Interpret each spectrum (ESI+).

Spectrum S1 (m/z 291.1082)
127.0395 1.000 = C6H7O3+ loss of C6H12O5
231.0508 0.294 = C9H11O7+ loss of C3H8O
109.0286 0.134 = C6H5O2+ loss of C6H14O6
81.0345 0.121 = C5H5O+
85.0293 0.112 = C4H5O2+
99.0439 0.080 = C5H7O2+ loss of C7H12O6
128.0436 0.072
87.0091 0.058
285.0137 0.054
213.0392 0.045 = C9H9O6+ loss of C3H10O2
232.0548 0.037
105.0241 0.023
289.0892 0.022
145.0492 0.019
291.1077 0.019 = C12H19O8+ (precursor)
77.9836 0.014
266.9823 0.013
147.0261 0.012
Which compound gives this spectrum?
Composition C12H19O8+; not identified further. Observed at 1.5 min.
Ranked candidates for C12H20O9 [M+H-H2O]+: CC(C)OC1OC(COC(=O)CC(=O)O)C(O)C(O)C1O (in silico) (0.18); something else (0.82)

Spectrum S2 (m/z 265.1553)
265.1552 1.000 = C14H21N2O3+ (precursor)
177.0550 0.975 = C10H9O3+ feruloyl acylium
145.0285 0.250 = C9H5O2+ loss of C5H16N2O
178.0584 0.104
89.1078 0.095 = C4H13N2+ loss of C10H8O3
248.1294 0.063 = C14H18NO3+ loss of NH3
117.0343 0.057 = C8H5O+ loss of C6H16N2O2
149.0602 0.038 = C9H9O2+ loss of C5H12N2O
115.0867 0.024 = C5H11N2O+ loss of C9H10O2
146.0307 0.016
249.1309 0.015
134.0364 0.014
Which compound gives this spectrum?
Putatively Feruloylputrescine (C14H20N2O3, [M+H]+): COc1cc(C=CC(=O)NCCCCN)ccc1O. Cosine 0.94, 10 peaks. Observed at 1.5 min.

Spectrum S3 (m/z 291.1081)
127.0391 1.000 = C6H7O3+ loss of C6H12O5
231.0498 0.491 = C9H11O7+ loss of C3H8O
109.0281 0.224 = C6H5O2+ loss of C6H14O6
85.0285 0.211 = C4H5O2+
81.0336 0.150 = C5H5O+
128.0421 0.100
99.0450 0.078 = C5H7O2+ loss of C7H12O6
87.0101 0.062
145.0495 0.045 = C6H9O4+ loss of C6H10O4
232.0582 0.042
213.0391 0.040 = C9H9O6+ loss of C3H10O2
110.0325 0.033
147.0305 0.032
97.0309 0.027
229.0832 0.019
291.1041 0.018
105.0204 0.016
139.0417 0.016
Which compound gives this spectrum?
Composition C12H19O8+; not identified further. Observed at 1.5 min.
Ranked candidates for C12H20O9 [M+H-H2O]+: CC(C)OC1OC(COC(=O)CC(=O)O)C(O)C(O)C1O (in silico) (0.18); something else (0.82)

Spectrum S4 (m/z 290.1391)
290.1391 1.000 = C16H20NO4+ (precursor)
230.1174 0.300 = C14H16NO2+ loss of C2H4O2
202.0865 0.193 = C12H12NO2+ loss of C4H8O2
272.1303 0.129 = C16H18NO3+ loss of H2O
172.0763 0.118 = C11H10NO+ loss of C5H10O3
200.0715 0.077 = C12H10NO2+ loss of C4H10O2
231.1206 0.053
144.0804 0.049 = C10H10N+ loss of C6H10O4
273.1308 0.034
244.1336 0.031 = C15H18NO2+ loss of CH2O2
203.0911 0.029
216.1024 0.028 = C13H14NO2+ loss of C3H6O2
173.0790 0.021
115.0565 0.020
201.0787 0.016
232.0992 0.016
214.0844 0.016
229.0862 0.016
Annotation?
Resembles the [M+H]+ spectrum of Dubinidine (COc1c2c(nc3ccccc13)OC(C(C)(O)CO)C2, m/z 276.1230); the precursor differs by +CH2. Formula C16H19NO4, [M+H]+. The formula is firmer than the structure. Observed at 1.7 min.

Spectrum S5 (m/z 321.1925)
177.0553 1.000 = C10H9O3+ loss of C6H16N4
321.1913 0.949 = C16H25N4O3+ (precursor)
145.0278 0.253
128.1197 0.110
145.1463 0.088
248.1277 0.079
178.0559 0.072
149.0595 0.071 = C9H9O2+ loss of C7H16N4O
117.0374 0.058
303.1115 0.051
304.1674 0.049 = C16H22N3O3+ loss of NH3
216.1220 0.039
98.0630 0.037
157.1043 0.037
130.9884 0.033
110.0724 0.032
130.0984 0.030
151.0347 0.027
What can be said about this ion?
Ion C16H25N4O3+, likely [M+H]+ of C16H24N4O3; structure open. Observed at 1.7 min.
Ranked candidates for C16H24N4O3 [M+H]+: CN=C(N)NCCCCNC(=O)C=Cc1ccc(O)c(OC)c1 (in silico) (0.20); something else (0.80)

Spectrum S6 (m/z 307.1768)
307.1752 1.000 = C15H23N4O3+ (precursor)
177.0551 0.819 = C10H9O3+ loss of C5H14N4
145.0277 0.227
178.0540 0.072
114.1040 0.068
149.0604 0.059 = C9H9O2+ loss of C6H14N4O
248.1313 0.045
131.1296 0.040 = C5H15N4+ loss of C10H8O3
146.0311 0.026
117.0320 0.021
129.0544 0.020
247.1464 0.020 = C14H19N2O2+ loss of CH4N2O
186.0563 0.018
277.0013 0.017
254.1820 0.016
274.0820 0.015
290.1538 0.015
226.8847 0.013
Annotation?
C15H22N4O3, [M+H]+: Feruloyl agmatine or an isomer (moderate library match). COc1cc(C=CC(=O)NCCCCN=C(N)N)ccc1O. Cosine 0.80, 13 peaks. Observed at 1.9 min.

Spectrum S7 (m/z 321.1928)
321.1929 1.000 = C16H25N4O3+ (precursor)
177.0556 0.606 = C10H9O3+ loss of C6H16N4
145.0290 0.129 = C9H5O2+ loss of C7H20N4O
248.1291 0.063 = C14H18NO3+ loss of C2H7N3
178.0594 0.048
128.1177 0.048 = C6H14N3+ loss of C10H11NO3
265.1557 0.025
304.1639 0.023
247.1435 0.023
149.0603 0.019 = C9H9O2+ loss of C7H16N4O
290.1509 0.014 = C15H20N3O3+ loss of CH5N
249.1292 0.013
117.0338 0.012 = C8H5O+
129.1026 0.012 = C6H13N2O+ loss of C10H12N2O2
114.1037 0.010 = C5H12N3+
146.0318 0.010
179.0617 0.008
89.1095 0.007
What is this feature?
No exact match. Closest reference: Feruloyl agmatine, COc1cc(C=CC(=O)NCCCCN=C(N)N)ccc1O ([M+H]+ 307.1765), shifted by +14.0157 (+CH2). Ion C16H25N4O3+, neutral C16H24N4O3. Suggests one more CH2 (methylated form or homolog). Treat the relationship as a lead only. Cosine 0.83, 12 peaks. Observed at 1.9 min.

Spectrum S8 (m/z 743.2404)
273.0773 1.000 = C15H13O5+
435.1299 0.219 = C21H23O10+
581.1862 0.135 = C27H33O14+ loss of C6H10O5
274.0792 0.127
129.0550 0.123 = C6H9O3+
85.0294 0.118 = C4H5O2+
153.0198 0.101
419.1339 0.089
195.0294 0.077
147.0650 0.072 = C6H11O4+
436.1330 0.052
315.0873 0.045
339.0897 0.044
582.1863 0.042
297.0780 0.036
145.0502 0.034 = C6H9O4+
309.1163 0.033
383.1166 0.032
Which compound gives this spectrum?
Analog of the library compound (CC1OC(OC2C(Oc3cc(O)c4c(=O)cc(-c5ccc(O)cc5)oc4c3)OC(COC3OC(CO)C(O)C(O)C3O)C(O)C2O)C(O)C(O)C1O); mass difference +2.0157, +H2. Ion C33H43O19+, neutral C33H42O19. The link is tentative. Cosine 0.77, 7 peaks. Observed at 2.0 min.

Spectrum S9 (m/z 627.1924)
319.0829 1.000 = C16H15O7+
625.1779 0.480
273.0761 0.454 = C15H13O5+
607.1667 0.315
129.0550 0.309 = C6H9O3+
85.0289 0.289 = C4H5O2+
147.0658 0.274 = C6H11O4+
481.1301 0.246
487.1207 0.235
301.0721 0.229 = C16H13O6+
325.0728 0.224 = C18H13O6+
320.0821 0.215
153.0195 0.205 = C7H5O4+
409.0886 0.200
355.0808 0.172 = C19H15O7+
465.1412 0.155 = C22H25O11+ loss of C6H10O5
627.1886 0.153 = C28H35O16+ (precursor)
245.0814 0.138 = C14H13O4+
Annotation?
Ion C28H35O16+, likely [M+H]+ of C28H34O16; structure open. Observed at 2.0 min.
Ranked candidates for C28H34O16 [M+H]+: COc1cc(C2Oc3cc(O)cc(O)c3C(=O)C2OC2OC(COC3OC(C)C(O)C(O)C3O)C(O)C(O)C2O)ccc1O (0.20); COc1ccc(C2Oc3cc(OC4OC(CO)C(O)C(O)C4OC4OC(C)C(O)C(O)C4O)cc(O)c3C(=O)C2O)cc1O (0.09); something else (0.71)

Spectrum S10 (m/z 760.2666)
273.0766 1.000 = C15H13O5+
581.1896 0.330 = C27H33O14+ loss of C6H13NO5
435.1295 0.314 = C21H23O10+
274.0839 0.161 = C15H14O5+•
287.0511 0.117
582.1950 0.083
85.0289 0.069 = C4H5O2+
743.2454 0.057 = C33H43O19+ loss of NH3
281.0627 0.056
315.0919 0.056 = C10H19O11+
147.0639 0.050
419.1419 0.050 = C14H27O14+
129.0527 0.049
383.1116 0.044
153.0190 0.044 = C7H5O4+
603.1769 0.039
436.1255 0.038
381.0985 0.035
What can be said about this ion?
Ion C33H46NO19+, likely [M+NH4]+ of C33H42O19; structure open. Observed at 2.0 min.
Ranked candidates for C33H42O19 [M+NH4]+: CC1OC(OCC2OC(Oc3cc(O)c4c(c3)OC(c3ccc(OC5OC(CO)C(O)C(O)C5O)cc3)CC4=O)C(O)C(O)C2O)C(O)C(O)C1O (0.16); CC1OC(OC2C(Oc3cc(O)c4c(c3)OC(c3ccc(O)cc3)CC4=O)OC(CO)C(O)C2O)C(O)C(O)C1OC1OC(CO)C(O)C(O)C1O (0.11); CC1OC(OC2C(Oc3cc(O)c4c(c3)OC(c3ccc(OC5OC(CO)C(O)C(O)C5O)cc3)CC4=O)OC(CO)C(O)C2O)C(O)C(O)C1O (0.09); something else (0.64)

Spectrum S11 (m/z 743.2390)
273.0759 1.000 = C15H13O5+
271.0619 0.737 = C15H11O5+
435.1261 0.284
581.1854 0.265 = C27H33O14+ loss of C6H10O5
274.0795 0.222
741.2231 0.213
433.1136 0.180 = C21H21O10+
272.0654 0.119
147.0659 0.112 = C6H11O4+
419.1345 0.108 = C21H23O9+
153.0198 0.104
595.1628 0.095
436.1313 0.063
316.0905 0.059
417.1094 0.059
563.1704 0.059
129.0572 0.054
401.1192 0.047 = C28H17O3+
What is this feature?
Ion C33H43O19+, likely [M+H]+ of C33H42O19; structure open. Observed at 2.0 min.

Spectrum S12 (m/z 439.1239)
151.0392 1.000 = C8H7O3+
313.0914 0.216 = C14H17O8+ loss of C6H6O3
169.0496 0.196 = C8H9O4+
152.0438 0.103
295.0799 0.103
127.0395 0.098 = C6H7O3+
217.0452 0.029
314.0946 0.028
253.0560 0.024
171.1360 0.021
439.1267 0.020 = C20H23O11+ (precursor)
123.0421 0.018
153.1298 0.018
119.0539 0.017
97.0287 0.016
125.0610 0.016
135.1163 0.015
128.0422 0.014
Which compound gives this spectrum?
Ion C20H23O11+, likely [M+H]+ of C20H22O11; structure open. Observed at 2.0 min.
Ranked candidates for C20H22O11 [M+H]+: COc1cc(C(=O)OCC2OC(Oc3cc(O)cc(O)c3)C(O)C(O)C2O)ccc1O (0.24); COc1cc(C(=O)OCC2OC(Oc3c(C)occc3=O)C(O)C(O)C2O)ccc1O (in silico) (0.15); something else (0.61)

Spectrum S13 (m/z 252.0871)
206.0813 1.000 = C11H12NO3+ loss of CH2O2
120.0808 0.327 = C8H10N+ loss of C4H4O5
252.0874 0.169 = C12H14NO5+ (precursor)
188.0711 0.135 = C11H10NO2+ loss of CH2O2 + H2O
207.0845 0.114
146.0609 0.091 = C9H8NO+ loss of C3H6O4
234.0779 0.075 = C12H12NO4+ loss of H2O
166.0857 0.036
192.0675 0.027
189.0739 0.023
121.0841 0.021
118.0686 0.016
208.0881 0.011
147.0633 0.010
Identity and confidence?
Composition C12H14NO5+; not identified further. Class: Carboxylic acids and derivatives. Observed at 2.0 min.

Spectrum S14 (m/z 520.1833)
177.0551 1.000 = C10H9O3+
373.1286 0.680 = C20H21O7+ loss of C5H9NO4
145.0296 0.212 = C9H5O2+
374.1344 0.133
179.0694 0.126
325.1060 0.119
355.1207 0.114
520.1837 0.104 = C25H30NO11+ (precursor)
178.0593 0.094
337.1090 0.078 = C20H17O5+ loss of C5H13NO6
149.0614 0.069
175.0395 0.047 = C10H7O3+
201.0543 0.042 = C12H9O3+
137.0599 0.041 = C8H9O2+
322.0907 0.038
117.0330 0.029
373.0790 0.028
356.1250 0.026
What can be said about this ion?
Ion C25H30NO11+, likely [M+H]+ of C25H29NO11; structure open. Observed at 2.1 min.
Ranked candidates for C25H29NO11 [M+H]+: COc1cc(C(O)C(CO)Oc2ccc(C=CC(=O)NC(CCC(=O)O)C(=O)O)cc2OC)ccc1O (in silico) (0.21); something else (0.79)

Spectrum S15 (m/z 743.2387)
273.0777 1.000 = C15H13O5+
153.0188 0.318 = C7H5O4+
147.0642 0.120
274.0808 0.101
129.0600 0.084
195.0313 0.069
740.2449 0.065
309.1191 0.063 = C12H21O9+
201.0531 0.055
175.0374 0.043
272.0842 0.042
85.0272 0.041
297.0759 0.036
613.3848 0.035
120.0521 0.033
370.0396 0.033
359.0364 0.032
315.0792 0.031
What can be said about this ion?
Ion C33H43O19+, likely [M+H]+ of C33H42O19; structure open. Class: Flavonoids. Observed at 2.2 min.
Ranked candidates for C33H42O19 [M+H]+: CC1OC(OCC2OC(Oc3cc(O)c4c(c3)OC(c3ccc(OC5OC(CO)C(O)C(O)C5O)cc3)CC4=O)C(O)C(O)C2O)C(O)C(O)C1O (0.14); CC1OC(OC2C(Oc3cc(O)c4c(c3)OC(c3ccc(OC5OC(CO)C(O)C(O)C5O)cc3)CC4=O)OC(CO)C(O)C2O)C(O)C(O)C1O (0.05); CC1OC(OCC2OC(Oc3cc(O)c4c(c3)OC(c3ccc(O)cc3)CC4=O)C(OC3OC(CO)C(O)C(O)C3O)C(O)C2O)C(O)C(O)C1O (in silico) (0.04); something else (0.77)

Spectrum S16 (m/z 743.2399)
273.0756 1.000 = C15H13O5+
153.0173 0.345
274.0818 0.335
147.0645 0.186
435.1290 0.160 = C21H23O10+
309.1170 0.139
147.0444 0.115 = C9H7O2+
85.0234 0.104
285.0731 0.089
207.0665 0.086 = C11H11O4+
163.0753 0.073 = C10H11O2+
401.1194 0.070 = C28H17O3+
545.0852 0.066
357.0459 0.062 = C14H13O11+
299.0995 0.060 = C10H19O10+
741.2802 0.060
233.0051 0.057
288.0550 0.055
What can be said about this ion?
Ion C33H43O19+, likely [M+H]+ of C33H42O19; structure open. Observed at 2.2 min.
Ranked candidates for C33H42O19 [M+H]+: CC1OC(OCC2OC(Oc3cc(O)c4c(c3)OC(c3ccc(OC5OC(CO)C(O)C(O)C5O)cc3)CC4=O)C(O)C(O)C2O)C(O)C(O)C1O (0.11); CC1OC(OC2C(Oc3cc(O)c4c(c3)OC(c3ccc(O)cc3)CC4=O)OC(CO)C(O)C2O)C(OC2OC(CO)C(O)C(O)C2O)C(O)C1O (0.06); CC1OC(OCC2OC(Oc3ccc(C4CC(=O)c5c(O)cc(OC6OC(CO)C(O)C(O)C6O)cc5O4)cc3)C(O)C(O)C2O)C(O)C(O)C1O (0.06); CC1OC(OCC2OC(Oc3cc(O)c4c(c3)OC(c3ccc(O)cc3)CC4=O)C(O)C(O)C2OC2OC(CO)C(O)C(O)C2O)C(O)C(O)C1O (in silico) (0.03); CC1OC(OCC2OC(Oc3cc(O)c4c(c3)OC(c3ccc(O)cc3)CC4=O)C(OC3OC(CO)C(O)C(O)C3O)C(O)C2O)C(O)C(O)C1O (in silico) (0.03); something else (0.71)

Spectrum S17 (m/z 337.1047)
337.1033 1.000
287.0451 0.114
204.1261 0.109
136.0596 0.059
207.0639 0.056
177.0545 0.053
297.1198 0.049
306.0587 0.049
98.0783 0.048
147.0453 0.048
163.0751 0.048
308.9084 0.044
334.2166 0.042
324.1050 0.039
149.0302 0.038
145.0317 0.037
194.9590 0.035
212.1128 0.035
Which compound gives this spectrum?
Unknown. Observed at 2.3 min.

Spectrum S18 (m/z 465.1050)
303.0503 1.000 = C15H11O7+ loss of C6H10O5
177.0539 0.430
304.0593 0.143 = C15H12O7+•
145.0286 0.085 = C9H5O2+
85.0283 0.079 = C4H5O2+
127.0377 0.055
339.1082 0.049
149.0634 0.046
178.0564 0.044
236.0081 0.040
211.0973 0.037
157.0570 0.036
173.0040 0.036
179.1505 0.036
287.1441 0.036
131.0533 0.035
121.0319 0.034
159.0701 0.034
Identity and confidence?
Composition C21H21O12+; not identified further. Observed at 2.4 min.

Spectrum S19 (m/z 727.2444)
273.0760 1.000 = C15H13O5+
419.1325 0.218
147.0645 0.211
129.0553 0.155 = C6H9O3+
153.0186 0.143 = C7H5O4+
274.0779 0.132
85.0288 0.120 = C4H5O2+
293.1236 0.118 = C12H21O8+
401.1243 0.103 = C21H21O8+
435.1318 0.091 = C21H23O10+
315.0873 0.061 = C17H15O6+
275.1126 0.056 = C12H19O7+
581.1841 0.053
383.1154 0.051 = C21H19O7+
420.1393 0.049
195.0296 0.048 = C9H7O5+
257.1005 0.037
263.0525 0.037
Which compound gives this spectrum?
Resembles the [M+H]+ spectrum of Theaflavanoside II (CC1OC(OC2C(Oc3cc(O)c4c(c3)OC(c3ccc(O)cc3)CC4=O)OC(COC3OCC(O)C(O)C3O)C(O)C2O)C(O)C(O)C1O, m/z 713.2287); the precursor differs by +CH2. Likely C33H42O18, observed as [M+H]+. The scaffold is a hypothesis. Observed at 2.5 min.

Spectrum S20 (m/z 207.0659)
207.0658 1.000 = C11H11O4+ (precursor)
175.0395 0.635 = C10H7O3+ loss of CH4O
147.0452 0.212 = C9H7O2+ loss of C2H4O2
119.0491 0.130 = C8H7O+ loss of C3H4O3
176.0450 0.128
179.0712 0.079 = C10H11O3+ loss of CO
149.0282 0.053
84.9607 0.051
173.0243 0.051
175.0050 0.049
145.0075 0.045
99.0831 0.039
159.9492 0.039
91.0510 0.037
122.0290 0.024
Identity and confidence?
Sinapic acid, COc1cc(C=CC(=O)O)cc(OC)c1O or a close isomer (C11H12O5, [M+H-H2O]+). Observed at 2.5 min.
Ranked candidates for C11H12O5 [M+H-H2O]+: Sinapic acid, COc1cc(C=CC(=O)O)cc(OC)c1O (0.40); something else (0.60)

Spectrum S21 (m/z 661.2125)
177.0553 1.000 = C10H9O3+
373.1282 0.495 = C20H21O7+
145.0285 0.132 = C9H5O2+
355.1166 0.128
179.0708 0.102 = C10H11O3+
178.0586 0.099
535.1824 0.079 = C26H31O12+ loss of C6H6O3
374.1353 0.074
325.1069 0.069 = C19H17O5+
201.0550 0.067 = C12H9O3+
321.1022 0.041 = C9H21O12+
137.0606 0.033
305.0778 0.032
127.0382 0.031
151.0738 0.031
175.0385 0.026
149.0590 0.024
231.0697 0.024
What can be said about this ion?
Composition C32H37O15+; not identified further. Observed at 2.5 min.

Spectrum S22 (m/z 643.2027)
355.1178 1.000 = C20H19O6+
201.0554 0.568 = C12H9O3+
177.0569 0.562
356.1178 0.344
127.0402 0.178 = C6H7O3+
517.1760 0.167
137.0607 0.164 = C8H9O2+
325.1089 0.140 = C19H17O5+
145.0302 0.129
326.1152 0.122 = C19H18O5+•
337.1065 0.114 = C20H17O5+
180.0763 0.106
305.0854 0.100
162.0631 0.097
347.0466 0.097 = C9H15O14+
355.0672 0.082 = C15H15O10+
181.0832 0.079
161.0589 0.076
Which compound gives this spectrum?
Composition C32H35O14+; not identified further. This ion alone may not settle the call. Observed at 2.6 min.

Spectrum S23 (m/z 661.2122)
177.0556 1.000 = C10H9O3+
373.1281 0.636 = C20H21O7+
355.1174 0.467 = C20H19O6+
145.0293 0.182 = C9H5O2+
325.1082 0.165 = C19H17O5+
374.1327 0.156
178.0580 0.130
535.1835 0.102 = C26H31O12+ loss of C6H6O3
337.1127 0.095 = C13H21O10+
137.0592 0.090 = C8H9O2+
179.0709 0.085 = C10H11O3+
201.0574 0.085
356.1189 0.085
321.0960 0.053
127.0387 0.052 = C6H7O3+
147.0449 0.046 = C9H7O2+
517.1707 0.045 = C26H29O11+ loss of C6H8O4
149.0602 0.040 = C9H9O2+
Identity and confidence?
Composition C32H37O15+; not identified further. Observed at 2.6 min.

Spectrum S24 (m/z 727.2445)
273.0764 1.000 = C15H13O5+
419.1333 0.258 = C21H23O9+
85.0282 0.188 = C4H5O2+
153.0195 0.171 = C7H5O4+
195.0301 0.161 = C9H7O5+
383.1136 0.159 = C21H19O7+
274.0780 0.154
147.0636 0.153
129.0542 0.118 = C6H9O3+
293.1238 0.110 = C12H21O8+
401.1202 0.097
435.1303 0.095 = C21H23O10+
315.0879 0.084 = C17H15O6+
339.0900 0.065
420.1417 0.062
263.0543 0.059
581.1898 0.046 = C27H33O14+ loss of C6H10O4
461.1434 0.046 = C23H25O10+
Best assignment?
Ion C33H43O18+, likely [M+H]+ of C33H42O18; structure open. Observed at 2.6 min.
Ranked candidates for C33H42O18 [M+H]+: Naringin 6''-rhamnoside, CC1OC(OCC2OC(Oc3cc(O)c4c(c3)OC(c3ccc(O)cc3)CC4=O)C(OC3OC(C)C(O)C(O)C3O)C(O)C2O)C(O)C(O)C1O (0.16); CC1OC(OC2C(OC3C(Oc4cc(O)c5c(c4)OC(c4ccc(O)cc4)CC5=O)OC(CO)C(O)C3O)OC(C)C(O)C2O)C(O)C(O)C1O (in silico) (0.04); something else (0.80)

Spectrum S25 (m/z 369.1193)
207.0658 1.000 = C11H11O4+ loss of C6H10O5
175.0389 0.318 = C10H7O3+ loss of C7H14O6
351.1093 0.249 = C17H19O8+ loss of H2O
369.1209 0.213 = C17H21O9+ (precursor)
208.0696 0.165
119.0498 0.146 = C8H7O+
176.0465 0.102 = C10H8O3+•
147.0450 0.093 = C9H7O2+
109.0292 0.053 = C6H5O2+
335.0650 0.049
81.0321 0.048
149.0237 0.042 = C8H5O3+
157.0413 0.037
352.1156 0.030
303.0885 0.027
209.0724 0.024
153.0186 0.023
225.0752 0.021
Identity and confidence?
Composition C17H21O9+; not identified further. Observed at 2.8 min.

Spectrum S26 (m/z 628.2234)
303.0863 1.000 = C16H15O6+
153.0186 0.241 = C7H5O4+
304.0906 0.181
177.0549 0.105 = C10H9O3+
317.0673 0.056
85.0282 0.039 = C4H5O2+
449.1422 0.038
147.0665 0.036
171.0302 0.034 = C7H7O5+
395.0656 0.033
179.0335 0.033 = C9H7O4+
129.0555 0.030 = C6H9O3+
465.1363 0.030
305.0918 0.029
377.0521 0.021
219.1026 0.019
178.0570 0.019
359.0435 0.019
Which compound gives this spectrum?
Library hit: Hesperidin; C28H34O15; [M+NH4]+; COc1ccc(C2CC(=O)c3c(O)cc(OC4OC(COC5OC(C)C(O)C(O)C5O)C(O)C(O)C4O)cc3O2)cc1O. Ambiguous: 7-[(2-O-alpha-L-Rhamnopyranosyl-beta-D-glucopyranosyl)oxy]-4',5-dihydroxy-3'-methoxyflavanone (COc1cc(C2CC(=O)c3c(O)cc(OC4OC(CO)C(O)C(O)C4OC4OC(C)C(O)C(O)C4O)cc3O2)ccc1O) fits too. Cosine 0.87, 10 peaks. Observed at 2.9 min.

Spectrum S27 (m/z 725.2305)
273.0774 1.000 = C15H13O5+
153.0184 0.244
145.0502 0.197 = C6H9O4+
307.1042 0.193 = C12H19O9+
274.0778 0.174
163.0616 0.171 = C6H11O5+
289.0942 0.157 = C12H17O8+
579.1720 0.157
315.0882 0.144 = C17H15O6+
127.0401 0.136 = C6H7O3+
417.1381 0.135
435.1492 0.122 = C18H27O12+
129.0553 0.117 = C6H9O3+
561.1649 0.115
271.0805 0.102
85.0291 0.098 = C4H5O2+
111.0454 0.087 = C6H7O2+
147.0637 0.083
What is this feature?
[M+H]+ of C33H40O18. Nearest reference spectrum Melitidin, CC1OC(OC2C(Oc3cc(O)c4c(c3)OC(c3ccc(O)cc3)CC4=O)OC(COC(=O)CC(C)(O)CC(=O)O)C(O)C2O)C(O)C(O)C1O; the fit is partial, so an isomer is as likely. Observed at 3.1 min.

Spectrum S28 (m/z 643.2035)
355.1188 1.000 = C20H19O6+
337.1078 0.581 = C20H17O5+
517.1730 0.258 = C26H29O11+ loss of C6H6O3
325.1071 0.247 = C19H17O5+
356.1234 0.236
305.0816 0.220 = C19H13O4+
137.0602 0.195 = C8H9O2+
201.0556 0.140 = C12H9O3+
357.1302 0.083
338.1127 0.081
290.0588 0.067
306.0854 0.056
518.1719 0.053
309.1141 0.040 = C19H17O4+
177.0561 0.040
277.0882 0.039
519.1801 0.038
294.0880 0.036
Identity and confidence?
Composition C32H35O14+; not identified further. Observed at 3.3 min.

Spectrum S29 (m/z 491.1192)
177.0550 1.000 = C10H9O3+
145.0291 0.241 = C9H5O2+
178.0594 0.117
149.0610 0.061 = C9H9O2+
117.0353 0.053
146.0321 0.050
150.0656 0.022
400.7359 0.018
105.0336 0.017
293.0876 0.017
405.1178 0.015
159.9307 0.014
455.0909 0.014
137.0591 0.013
489.1325 0.013
176.8986 0.011
196.0795 0.011
317.0941 0.011
Annotation?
Composition C23H23O12+; not identified further. Class: Cinnamic acids and derivatives. Observed at 3.4 min.

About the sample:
Organism: Citrus sinensis
Acquired on: maXis 4G
Preparation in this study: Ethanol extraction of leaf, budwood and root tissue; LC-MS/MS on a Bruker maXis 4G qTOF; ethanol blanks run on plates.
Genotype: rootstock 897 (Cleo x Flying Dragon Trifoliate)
Setting: orchard grove
Disease rating: 4
Extract: ethanol
Health: Sick
Strain: Ruby Red scion
Material: Budwood
Dataset: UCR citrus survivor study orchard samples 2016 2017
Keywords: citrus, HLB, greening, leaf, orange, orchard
